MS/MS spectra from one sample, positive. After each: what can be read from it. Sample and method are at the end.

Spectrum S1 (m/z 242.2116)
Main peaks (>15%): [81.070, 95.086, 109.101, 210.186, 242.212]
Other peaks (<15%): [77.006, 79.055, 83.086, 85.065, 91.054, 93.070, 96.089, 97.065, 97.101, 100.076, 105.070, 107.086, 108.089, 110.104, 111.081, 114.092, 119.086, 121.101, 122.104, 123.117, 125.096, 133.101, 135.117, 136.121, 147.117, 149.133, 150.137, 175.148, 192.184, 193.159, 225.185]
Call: Ion formula C14H28NO2+; adduct and structure open. Eluted at 565 s.
Peaks: m/z 79.055 C6H7+ | m/z 81.070 C6H9+ | m/z 83.086 C6H11+ | m/z 85.065 C5H9O+ | m/z 91.054 C7H7+ | m/z 93.070 C7H9+ | m/z 95.086 C7H11+ | m/z 97.065 C6H9O+ | m/z 97.101 C7H13+ | m/z 100.076 C5H10NO+ | m/z 105.070 C8H9+ | m/z 107.086 C8H11+ | m/z 109.101 C8H13+ | m/z 111.081 C7H11O+ | m/z 114.092 C6H12NO+ | m/z 119.086 C9H11+ | m/z 121.101 C9H13+ | m/z 123.117 C9H15+ | m/z 125.096 C8H13O+ | m/z 133.101 C10H13+ | m/z 147.117 C11H15+ loss of C3H13NO2 | m/z 149.133 C11H17+ loss of C3H11NO2 | m/z 175.148 C13H19+ loss of CH9NO2 | m/z 193.159 C13H21O+ loss of CH7NO | m/z 210.186 C13H24NO+ loss of CH4O | m/z 225.185 C14H25O2+ loss of NH3 | m/z 242.212 C14H28NO2+ (precursor)

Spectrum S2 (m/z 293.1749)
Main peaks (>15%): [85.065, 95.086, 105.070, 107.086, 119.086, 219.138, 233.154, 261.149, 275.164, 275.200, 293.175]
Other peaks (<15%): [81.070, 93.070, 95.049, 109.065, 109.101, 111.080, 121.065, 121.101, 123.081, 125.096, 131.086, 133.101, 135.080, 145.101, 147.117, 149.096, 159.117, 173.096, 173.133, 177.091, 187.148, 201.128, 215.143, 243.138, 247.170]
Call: Ion formula C17H25O4+; adduct and structure open. Eluted at 568 s.
Peaks: m/z 81.070 C6H9+ | m/z 85.065 C5H9O+ | m/z 93.070 C7H9+ | m/z 95.049 C6H7O+ | m/z 95.086 C7H11+ | m/z 105.070 C8H9+ | m/z 107.086 C8H11+ | m/z 109.065 C7H9O+ | m/z 109.101 C8H13+ | m/z 111.080 C7H11O+ | m/z 119.086 C9H11+ | m/z 121.065 C8H9O+ | m/z 121.101 C9H13+ | m/z 123.081 C8H11O+ | m/z 125.096 C8H13O+ | m/z 131.086 C10H11+ | m/z 133.101 C10H13+ | m/z 135.080 C9H11O+ | m/z 145.101 C11H13+ | m/z 147.117 C11H15+ | m/z 149.096 C10H13O+ | m/z 159.117 C12H15+ | m/z 173.096 C12H13O+ | m/z 173.133 C13H17+ | m/z 177.091 C11H13O2+ | m/z 187.148 C14H19+ | m/z 201.128 C14H17O+ loss of C3H8O3 | m/z 215.143 C15H19O+ loss of C2H6O3 | m/z 219.138 C14H19O2+ loss of C3H6O2 | m/z 233.154 C15H21O2+ loss of C2H4O2 | m/z 243.138 C16H19O2+ loss of CH6O2 | m/z 247.170 C16H23O2+ loss of CH2O2 | m/z 261.149 C16H21O3+ loss of CH4O | m/z 275.164 C17H23O3+ loss of H2O | m/z 293.175 C17H25O4+ (precursor)

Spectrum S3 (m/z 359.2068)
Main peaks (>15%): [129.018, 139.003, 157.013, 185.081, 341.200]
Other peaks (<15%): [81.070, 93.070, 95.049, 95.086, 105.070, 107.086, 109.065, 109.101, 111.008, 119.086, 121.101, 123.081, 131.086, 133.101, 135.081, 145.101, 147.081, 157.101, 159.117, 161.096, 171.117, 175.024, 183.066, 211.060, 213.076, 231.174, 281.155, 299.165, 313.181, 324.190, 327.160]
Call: Likely formula C18H30O7 ([M+H]+, ion C18H31O7+). Likely class: Carboxylic acids and derivatives. Eluted at 569 s.
Peaks: m/z 81.070 C6H9+ | m/z 93.070 C7H9+ | m/z 95.086 C7H11+ | m/z 105.070 C8H9+ | m/z 107.086 C8H11+ | m/z 109.065 C7H9O+ | m/z 109.101 C8H13+ | m/z 111.008 C5H3O3+ | m/z 119.086 C9H11+ | m/z 121.101 C9H13+ | m/z 129.018 C5H5O4+ | m/z 133.101 C10H13+ | m/z 145.101 C11H13+ | m/z 157.013 C6H5O5+ | m/z 157.101 C12H13+ | m/z 183.066 C9H11O4+ | m/z 185.081 C9H13O4+ | m/z 213.076 C10H13O5+ | m/z 231.174 C16H23O+

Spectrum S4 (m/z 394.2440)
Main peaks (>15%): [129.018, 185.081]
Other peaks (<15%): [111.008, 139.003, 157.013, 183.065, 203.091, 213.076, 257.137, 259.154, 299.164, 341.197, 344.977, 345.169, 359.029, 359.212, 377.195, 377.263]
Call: Likely formula C18H32O8 ([M+NH4]+, ion C18H36NO8+). Likely class: Carboxylic acids and derivatives. Eluted at 570 s.
Peaks: m/z 111.008 C5H3O3+ | m/z 129.018 C5H5O4+ | m/z 157.013 C6H5O5+ | m/z 185.081 C9H13O4+ | m/z 259.154 C13H23O5+ | m/z 341.197 C18H29O6+ loss of 2 H2O + NH3

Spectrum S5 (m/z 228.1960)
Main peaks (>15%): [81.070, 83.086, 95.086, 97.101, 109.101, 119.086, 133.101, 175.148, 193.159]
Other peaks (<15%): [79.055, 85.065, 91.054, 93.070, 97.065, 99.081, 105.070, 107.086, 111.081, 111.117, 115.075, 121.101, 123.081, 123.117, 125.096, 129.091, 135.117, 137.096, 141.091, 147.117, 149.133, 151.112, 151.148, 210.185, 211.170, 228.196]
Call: Ion formula C13H26NO2+; adduct and structure open. Likely class: Fatty Acyls. Eluted at 570 s.
Peaks: m/z 79.055 C6H7+ | m/z 81.070 C6H9+ | m/z 83.086 C6H11+ | m/z 85.065 C5H9O+ | m/z 91.054 C7H7+ | m/z 93.070 C7H9+ | m/z 95.086 C7H11+ | m/z 97.065 C6H9O+ | m/z 97.101 C7H13+ | m/z 105.070 C8H9+ | m/z 107.086 C8H11+ | m/z 109.101 C8H13+ | m/z 111.081 C7H11O+ | m/z 111.117 C8H15+ | m/z 119.086 C9H11+ | m/z 121.101 C9H13+ | m/z 123.081 C8H11O+ | m/z 123.117 C9H15+ | m/z 133.101 C10H13+ loss of C3H13NO2 | m/z 135.117 C10H15+ loss of C3H11NO2 | m/z 147.117 C11H15+ loss of C2H11NO2 | m/z 149.133 C11H17+ loss of C2H9NO2 | m/z 151.112 C10H15O+ loss of C3H11NO | m/z 151.148 C11H19+ loss of C2H7NO2 | m/z 175.148 C13H19+ loss of 2 H2O + NH3 | m/z 193.159 C13H21O+ loss of H2O + NH3 | m/z 211.170 C13H23O2+ loss of NH3 | m/z 228.196 C13H26NO2+ (precursor)

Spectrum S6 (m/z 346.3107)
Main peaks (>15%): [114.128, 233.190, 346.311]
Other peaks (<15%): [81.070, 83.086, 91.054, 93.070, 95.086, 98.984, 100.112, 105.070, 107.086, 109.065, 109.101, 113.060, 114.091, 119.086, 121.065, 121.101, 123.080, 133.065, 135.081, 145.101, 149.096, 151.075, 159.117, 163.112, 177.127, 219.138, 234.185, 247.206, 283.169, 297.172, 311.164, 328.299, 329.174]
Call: Likely formula C23H39NO ([M+H]+, ion C23H40NO+). Eluted at 571 s.
Peaks: m/z 83.086 C6H11+ | m/z 95.086 C7H11+ | m/z 100.112 C6H14N+ | m/z 105.070 C8H9+ | m/z 114.128 C7H16N+ | m/z 133.065 C9H9O+ | m/z 135.081 C9H11O+ | m/z 163.112 C11H15O+ | m/z 177.127 C12H17O+ | m/z 233.190 C16H25O+ | m/z 234.185 C15H24NO+ | m/z 247.206 C17H27O+ loss of C6H13N | m/z 346.311 C23H40NO+ (precursor)

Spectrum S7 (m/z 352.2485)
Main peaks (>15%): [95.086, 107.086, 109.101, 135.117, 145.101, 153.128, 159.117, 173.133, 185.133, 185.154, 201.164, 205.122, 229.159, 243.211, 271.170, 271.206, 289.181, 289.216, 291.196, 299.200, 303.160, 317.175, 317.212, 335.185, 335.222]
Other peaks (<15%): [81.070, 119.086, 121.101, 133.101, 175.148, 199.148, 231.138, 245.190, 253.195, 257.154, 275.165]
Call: Likely formula C20H30O4 ([M+NH4]+, ion C20H34NO4+). Eluted at 571 s.
Peaks: m/z 81.070 C6H9+ | m/z 95.086 C7H11+ | m/z 107.086 C8H11+ | m/z 109.101 C8H13+ | m/z 119.086 C9H11+ | m/z 121.101 C9H13+ | m/z 133.101 C10H13+ | m/z 135.117 C10H15+ | m/z 145.101 C11H13+ | m/z 153.128 C10H17O+ | m/z 159.117 C12H15+ | m/z 173.133 C13H17+ | m/z 175.148 C13H19+ | m/z 185.133 C14H17+ | m/z 185.154 C11H21O2+ | m/z 201.164 C15H21+ | m/z 205.122 C13H17O2+ | m/z 243.211 C18H27+ | m/z 245.190 C17H25O+ | m/z 253.195 C19H25+ loss of CH9NO4 | m/z 257.154 C17H21O2+ loss of C3H13NO2 | m/z 271.170 C18H23O2+ loss of C2H11NO2 | m/z 271.206 C19H27O+ loss of CH7NO3 | m/z 275.165 C17H23O3+ loss of C3H11NO | m/z 289.181 C18H25O3+ loss of C2H9NO | m/z 289.216 C19H29O2+ loss of CH5NO2 | m/z 291.196 C18H27O3+ loss of C2H7NO | m/z 299.200 C20H27O2+ loss of 2 H2O + NH3 | m/z 317.212 C20H29O3+ loss of H2O + NH3 | m/z 335.222 C20H31O4+ loss of NH3

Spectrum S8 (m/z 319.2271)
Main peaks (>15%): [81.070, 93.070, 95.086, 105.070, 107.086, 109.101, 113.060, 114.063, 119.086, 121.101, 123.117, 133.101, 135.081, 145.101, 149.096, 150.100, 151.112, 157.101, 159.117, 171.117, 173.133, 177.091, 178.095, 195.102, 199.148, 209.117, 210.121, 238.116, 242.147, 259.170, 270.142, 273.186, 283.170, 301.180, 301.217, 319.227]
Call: Ion formula C20H31O3+; adduct and structure open. Eluted at 573 s.
Peaks: m/z 81.070 C6H9+ | m/z 93.070 C7H9+ | m/z 95.086 C7H11+ | m/z 105.070 C8H9+ | m/z 107.086 C8H11+ | m/z 109.101 C8H13+ | m/z 113.060 C6H9O2+ | m/z 119.086 C9H11+ | m/z 121.101 C9H13+ | m/z 123.117 C9H15+ | m/z 133.101 C10H13+ | m/z 135.081 C9H11O+ | m/z 145.101 C11H13+ | m/z 149.096 C10H13O+ | m/z 151.112 C10H15O+ | m/z 157.101 C12H13+ | m/z 159.117 C12H15+ | m/z 171.117 C13H15+ | m/z 173.133 C13H17+ | m/z 177.091 C11H13O2+ | m/z 195.102 C11H15O3+ | m/z 199.148 C15H19+ | m/z 209.117 C12H17O3+ | m/z 259.170 C17H23O2+ loss of C3H8O | m/z 273.186 C18H25O2+ loss of C2H6O | m/z 301.217 C20H29O2+ loss of H2O | m/z 319.227 C20H31O3+ (precursor)

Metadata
Source given for the study: environmental samples
Mass spectrometer: Q Exactive
Study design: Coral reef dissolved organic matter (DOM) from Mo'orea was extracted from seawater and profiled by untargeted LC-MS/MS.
Setting: coral reef, Mo'orea
Material: seawater DOM (PPL extract)
Method: Q Exactive LC-MS/MS, PPL extract
Study: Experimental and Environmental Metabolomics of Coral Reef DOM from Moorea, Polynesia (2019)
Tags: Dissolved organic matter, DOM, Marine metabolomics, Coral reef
